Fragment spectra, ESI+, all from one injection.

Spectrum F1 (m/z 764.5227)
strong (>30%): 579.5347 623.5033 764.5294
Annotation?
[M+H]+ of PE 38:6, C43H74NO8P (rule-based lipid annotation). It comes off at 374 s.
Peak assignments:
  m/z 764.5294 precursor
  m/z 623.5033 C41H67O4+
  m/z 579.5347 C37H71O4+

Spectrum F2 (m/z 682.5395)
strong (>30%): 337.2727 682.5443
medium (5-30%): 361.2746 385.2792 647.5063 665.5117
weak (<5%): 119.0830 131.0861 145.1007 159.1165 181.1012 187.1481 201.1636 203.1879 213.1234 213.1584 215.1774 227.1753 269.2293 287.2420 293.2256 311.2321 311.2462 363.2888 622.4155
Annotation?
Fragments are those of a diacylglycerol. Mass fits DG 40:8, C43H68O5, as [M+NH4]+. It comes off at 425 s.
Peak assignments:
  m/z 682.5443 precursor
  m/z 665.5117 C43H69O5+ loss of NH3
  m/z 647.5063 C43H67O4+ loss of H2O + NH3
  m/z 361.2746 C23H37O3+
  m/z 337.2727 C21H37O3+
  m/z 181.1012 C14H13+
  m/z 159.1165 C12H15+

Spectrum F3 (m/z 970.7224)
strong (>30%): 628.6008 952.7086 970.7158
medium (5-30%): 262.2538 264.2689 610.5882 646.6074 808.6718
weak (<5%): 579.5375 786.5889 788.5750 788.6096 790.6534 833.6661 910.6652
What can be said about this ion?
Likely formula C54H99NO13 ([M+H]+, ion C54H100NO13+). Likely class: Sphingolipids. It comes off at 435 s.
Peak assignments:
  m/z 970.7158 precursor
  m/z 952.7086 C54H98NO12+ loss of H2O
  m/z 808.6718 C48H90NO8+
  m/z 264.2689 C18H34N+
  m/z 262.2538 C18H32N+

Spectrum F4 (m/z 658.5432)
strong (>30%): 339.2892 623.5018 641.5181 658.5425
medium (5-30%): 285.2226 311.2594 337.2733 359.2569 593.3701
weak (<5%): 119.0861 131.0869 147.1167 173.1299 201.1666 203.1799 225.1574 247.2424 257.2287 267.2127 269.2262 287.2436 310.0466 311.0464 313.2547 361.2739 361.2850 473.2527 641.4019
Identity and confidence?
diacylglycerol; DG 18:1_20:5; C41H68O5; [M+NH4]+. It comes off at 436 s.
Peak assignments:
  m/z 658.5425 precursor
  m/z 641.5181 C41H69O5+ loss of NH3
  m/z 623.5018 C41H67O4+ loss of H2O + NH3
  m/z 359.2569 C23H35O3+
  m/z 339.2892 C21H39O3+
  m/z 337.2733 C21H37O3+
  m/z 311.2594 C19H35O3+
  m/z 285.2226 C20H29O+
  m/z 269.2262 C20H29+
  m/z 267.2127 C20H27+

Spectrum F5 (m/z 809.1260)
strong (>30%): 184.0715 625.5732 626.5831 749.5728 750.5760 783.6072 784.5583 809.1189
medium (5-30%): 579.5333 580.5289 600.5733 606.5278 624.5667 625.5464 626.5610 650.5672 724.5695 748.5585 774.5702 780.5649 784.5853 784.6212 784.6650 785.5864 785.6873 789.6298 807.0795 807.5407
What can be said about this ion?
Not annotated. It comes off at 437 s.

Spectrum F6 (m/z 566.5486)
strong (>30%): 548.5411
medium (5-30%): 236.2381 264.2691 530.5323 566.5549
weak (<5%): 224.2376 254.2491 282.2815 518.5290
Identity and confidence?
Composition C36H72NO3+; not identified further. It comes off at 446 s.
Peak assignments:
  m/z 566.5549 precursor
  m/z 548.5411 C36H70NO2+ loss of H2O
  m/z 530.5323 C36H68NO+ loss of 2 H2O
  m/z 264.2691 C18H34N+
  m/z 236.2381 C16H30N+

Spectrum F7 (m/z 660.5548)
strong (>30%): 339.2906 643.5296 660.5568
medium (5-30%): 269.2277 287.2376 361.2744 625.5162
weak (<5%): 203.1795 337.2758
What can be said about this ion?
Composition C39H75NNaO5+; not identified further. This ion alone may not settle the call. It comes off at 454 s.
Peak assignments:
  m/z 660.5568 precursor
  m/z 643.5296 C39H72NaO5+ loss of NH3
  m/z 361.2744 C23H37O3+
  m/z 339.2906 C21H39O3+
  m/z 287.2376 C20H31O+
  m/z 269.2277 C20H29+

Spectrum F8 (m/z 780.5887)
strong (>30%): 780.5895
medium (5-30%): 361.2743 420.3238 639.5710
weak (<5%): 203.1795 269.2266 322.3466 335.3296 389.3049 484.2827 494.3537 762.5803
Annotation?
Likely formula C45H82NO7P ([M+H]+, ion C45H83NO7P+). It comes off at 467 s.
Peak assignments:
  m/z 780.5895 precursor
  m/z 762.5803 C45H81NO6P+ loss of H2O
  m/z 639.5710 C43H75O3+
  m/z 484.2827 C25H43NO6P+
  m/z 361.2743 C23H37O3+
  m/z 335.3296 C23H43O+

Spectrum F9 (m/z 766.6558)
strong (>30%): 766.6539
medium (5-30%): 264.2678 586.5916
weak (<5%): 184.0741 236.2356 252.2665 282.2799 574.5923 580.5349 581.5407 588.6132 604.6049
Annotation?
Composition C46H88NO7+; not identified further. It comes off at 472 s.
Peak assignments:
  m/z 766.6539 precursor
  m/z 604.6049 C40H78NO2+
  m/z 586.5916 C40H76NO+
  m/z 574.5923 C39H76NO+
  m/z 282.2799 C18H36NO+
  m/z 264.2678 C18H34N+

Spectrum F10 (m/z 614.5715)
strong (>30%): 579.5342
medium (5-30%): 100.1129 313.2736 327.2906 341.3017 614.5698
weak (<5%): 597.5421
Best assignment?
Composition C37H76NO5+; not identified further. Likely class: Glycerolipids. It comes off at 503 s.
Peak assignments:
  m/z 614.5698 precursor
  m/z 579.5342 C37H71O4+ loss of H2O + NH3
  m/z 327.2906 C20H39O3+
  m/z 313.2736 C19H37O3+

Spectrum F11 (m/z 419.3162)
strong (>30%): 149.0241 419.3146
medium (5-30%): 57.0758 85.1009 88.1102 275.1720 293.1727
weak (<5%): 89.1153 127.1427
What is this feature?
Composition C26H43O4+; not identified further. It comes off at 510 s.
Structure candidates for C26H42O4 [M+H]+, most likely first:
  Dinonyl phthalate, CCCCCCCCCOC(=O)c1ccccc1C(=O)OCCCCCCCCC: 11%
  Diisononyl phthalate, CC(C)CCCCCCOC(=O)c1ccccc1C(=O)OCCCCCCC(C)C: 6%
  Octyl decyl phthalate, CCCCCCCCCCOC(=O)c1ccccc1C(=O)OCCCCCCCC: 4%
  other: 79%
Peak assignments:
  m/z 419.3146 precursor
  m/z 149.0241 C8H5O3+
  m/z 85.1009 C6H13+

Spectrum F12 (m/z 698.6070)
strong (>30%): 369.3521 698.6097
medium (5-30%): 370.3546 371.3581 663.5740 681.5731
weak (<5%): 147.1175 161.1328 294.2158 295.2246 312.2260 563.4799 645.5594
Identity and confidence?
Likely formula C45H76O4 ([M+NH4]+, ion C45H80NO4+). It comes off at 523 s.
Peak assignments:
  m/z 698.6097 precursor
  m/z 663.5740 C45H75O3+ loss of H2O + NH3
  m/z 369.3521 C27H45+

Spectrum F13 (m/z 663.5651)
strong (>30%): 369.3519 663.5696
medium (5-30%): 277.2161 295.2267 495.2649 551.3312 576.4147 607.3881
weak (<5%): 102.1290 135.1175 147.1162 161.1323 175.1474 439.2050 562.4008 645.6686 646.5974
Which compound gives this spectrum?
Likely formula C45H74O3 ([M+H]+, ion C45H75O3+). It comes off at 559 s.
Peak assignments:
  m/z 663.5696 precursor
  m/z 369.3519 C27H45+
  m/z 295.2267 C18H31O3+
  m/z 277.2161 C18H29O2+

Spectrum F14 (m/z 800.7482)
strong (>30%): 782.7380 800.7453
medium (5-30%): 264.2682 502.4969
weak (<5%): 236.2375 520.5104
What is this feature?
Likely formula C52H97NO4 ([M+H]+, ion C52H98NO4+). It comes off at 563 s.
Structure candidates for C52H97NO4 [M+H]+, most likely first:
  CCCCCC=CCC=CCCCCCCCC(=O)OCC(NC(=O)CCCCCCCCCCCCCCC)C(O)C=CCCCCCCCCCCCCC (in silico): 18%
  other: 82%
Peak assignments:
  m/z 800.7453 precursor
  m/z 782.7380 C52H96NO3+ loss of H2O
  m/z 502.4969 C34H64NO+
  m/z 264.2682 C18H34N+

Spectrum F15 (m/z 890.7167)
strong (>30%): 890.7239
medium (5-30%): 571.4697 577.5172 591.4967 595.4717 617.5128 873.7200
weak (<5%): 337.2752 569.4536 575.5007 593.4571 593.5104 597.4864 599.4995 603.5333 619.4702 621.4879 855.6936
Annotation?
Composition C57H96NO6+; not identified further. It comes off at 569 s.
Peak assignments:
  m/z 890.7239 precursor
  m/z 873.7200 C57H95NO5+•
  m/z 621.4879 C41H65O4+
  m/z 619.4702 C41H63O4+
  m/z 617.5128 C39H69O5+
  m/z 603.5333 C39H71O4+
  m/z 597.4864 C39H65O4+
  m/z 595.4717 C39H63O4+
  m/z 593.4571 C39H61O4+
  m/z 591.4967 C37H67O5+
  m/z 577.5172 C37H69O4+
  m/z 575.5007 C37H67O4+
  m/z 571.4697 C37H63O4+
  m/z 569.4536 C37H61O4+
  m/z 337.2752 C21H37O3+

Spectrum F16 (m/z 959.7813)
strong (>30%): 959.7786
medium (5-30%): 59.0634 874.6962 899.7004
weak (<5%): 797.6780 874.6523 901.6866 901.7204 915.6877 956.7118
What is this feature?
Composition C61H103N2O6+; not identified further. This ion alone may not settle the call. It comes off at 589 s.
Peak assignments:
  m/z 959.7786 precursor
  m/z 901.7204 C58H95NO6+•
  m/z 899.7004 C58H93NO6+•
  m/z 874.6962 C56H92NO6+ loss of C5H11N

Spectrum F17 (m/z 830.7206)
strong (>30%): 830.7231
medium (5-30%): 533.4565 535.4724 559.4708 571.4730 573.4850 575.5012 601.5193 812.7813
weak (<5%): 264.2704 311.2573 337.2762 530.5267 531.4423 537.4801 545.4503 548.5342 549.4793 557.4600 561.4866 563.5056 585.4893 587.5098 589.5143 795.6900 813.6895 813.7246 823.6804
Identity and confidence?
Composition C52H96NO6+; not identified further. It comes off at 590 s.
Peak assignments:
  m/z 830.7231 precursor
  m/z 813.7246 C52H95NO5+•
  m/z 795.6900 C52H91O5+ loss of H2O + NH3
  m/z 601.5193 C39H69O4+
  m/z 585.4893 C38H65O4+
  m/z 575.5012 C37H67O4+
  m/z 573.4850 C37H65O4+
  m/z 571.4730 C37H63O4+
  m/z 563.5056 C36H67O4+
  m/z 561.4866 C36H65O4+
  m/z 559.4708 C36H63O4+
  m/z 557.4600 C36H61O4+
  m/z 549.4793 C34H63NO4+•
  m/z 548.5342 C40H68+•
  m/z 535.4724 C34H63O4+
  m/z 533.4565 C34H61O4+
  m/z 531.4423 C34H59O4+
  m/z 530.5267 C36H68NO+
  m/z 311.2573 C19H35O3+
  m/z 264.2704 C18H34N+

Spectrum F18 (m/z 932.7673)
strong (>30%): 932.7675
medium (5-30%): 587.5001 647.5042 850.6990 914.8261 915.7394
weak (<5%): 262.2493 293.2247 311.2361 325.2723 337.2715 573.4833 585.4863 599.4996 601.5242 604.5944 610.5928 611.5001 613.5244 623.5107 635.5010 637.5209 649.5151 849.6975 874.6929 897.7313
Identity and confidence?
triacylglycerol; TG 57:9; C60H98O6; [M+NH4]+. Only the total of carbons and double bonds is known. It comes off at 596 s.
Peak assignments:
  m/z 932.7675 precursor
  m/z 915.7394 C60H99O6+ loss of NH3
  m/z 647.5042 C43H67O4+
  m/z 635.5010 C42H67O4+
  m/z 611.5001 C40H67O4+
  m/z 610.5928 C42H76NO+
  m/z 585.4863 C38H65O4+
  m/z 311.2361 C22H31O+

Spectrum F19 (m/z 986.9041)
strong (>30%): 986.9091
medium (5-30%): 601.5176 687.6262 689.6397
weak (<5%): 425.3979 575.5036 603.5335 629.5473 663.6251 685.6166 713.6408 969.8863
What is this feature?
Best ion formula, uncertain: C63H120NO6+. It comes off at 679 s.
Peak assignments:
  m/z 986.9091 precursor
  m/z 969.8863 C63H117O6+ loss of NH3
  m/z 713.6408 C47H85O4+
  m/z 687.6262 C45H83O4+
  m/z 685.6166 C45H81O4+
  m/z 603.5335 C39H71O4+
  m/z 601.5176 C39H69O4+

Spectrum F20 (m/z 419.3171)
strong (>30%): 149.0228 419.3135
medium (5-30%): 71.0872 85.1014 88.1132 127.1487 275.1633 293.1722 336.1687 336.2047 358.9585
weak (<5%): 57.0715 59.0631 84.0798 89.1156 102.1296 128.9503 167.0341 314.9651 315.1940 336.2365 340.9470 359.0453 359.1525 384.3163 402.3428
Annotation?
Likely formula C26H42O4 ([M+H]+, ion C26H43O4+). It comes off at 783 s.
Structure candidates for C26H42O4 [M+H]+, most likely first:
  Diisononyl phthalate, CC(C)CCCCCCOC(=O)c1ccccc1C(=O)OCCCCCCC(C)C: 30%
  Bis(3,5,5-trimethylhexyl) phthalate, CC(CCOC(=O)c1ccccc1C(=O)OCCC(C)CC(C)(C)C)CC(C)(C)C: 9%
  Dinonyl phthalate, CCCCCCCCCOC(=O)c1ccccc1C(=O)OCCCCCCCCC: 4%
  bis(4,6-dimethylheptyl) benzene-1,2-dicarboxylate, CC(C)CC(C)CCCOC(=O)c1ccccc1C(=O)OCCCC(C)CC(C)C: 3%
  other: 54%
Peak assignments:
  m/z 419.3135 precursor
  m/z 275.1633 C17H23O3+
  m/z 167.0341 C8H7O4+
  m/z 149.0228 C8H5O3+
  m/z 127.1487 C9H19+
  m/z 85.1014 C6H13+

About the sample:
Species: Homo sapiens
Material: plasma
Treatment: peak exercise
Clinical group: scleroderma with PAH
Method: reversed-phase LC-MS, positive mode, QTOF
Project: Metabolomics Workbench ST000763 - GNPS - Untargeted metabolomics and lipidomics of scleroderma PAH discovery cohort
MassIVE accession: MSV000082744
